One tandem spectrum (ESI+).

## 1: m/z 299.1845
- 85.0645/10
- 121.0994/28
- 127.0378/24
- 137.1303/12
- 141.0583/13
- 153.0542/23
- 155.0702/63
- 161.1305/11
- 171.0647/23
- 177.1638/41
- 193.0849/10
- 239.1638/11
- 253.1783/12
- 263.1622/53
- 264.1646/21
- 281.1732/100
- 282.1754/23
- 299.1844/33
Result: Ion formula probably C16H27O5+. (p = 0.78). Observed at 4.7 min.
Fragment ions: 299.1844 C16H27O5+ precursor; 281.1732 C16H25O4+ loss of H2O; 263.1622 C16H23O3+ loss of 2 H2O; 253.1783 C15H25O3+ loss of CH2O2; 239.1638 C14H23O3+ loss of C2H4O2; 177.1638 C13H21+; 171.0647 C8H11O4+; 161.1305 C12H17+; 155.0702 C8H11O3+; 153.0542 C8H9O3+; 127.0378 C6H7O3+; 85.0645 C5H9O+

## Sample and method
Organism: Homo sapiens
Acquired on: maXis
Study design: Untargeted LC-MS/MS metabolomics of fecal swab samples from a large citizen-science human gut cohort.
Material: feces
Extract: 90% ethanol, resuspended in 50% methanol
Clinical group: unhealthy (not otherwise specified)
Data set: AmericanGut3K dataset
Keywords: Fecal
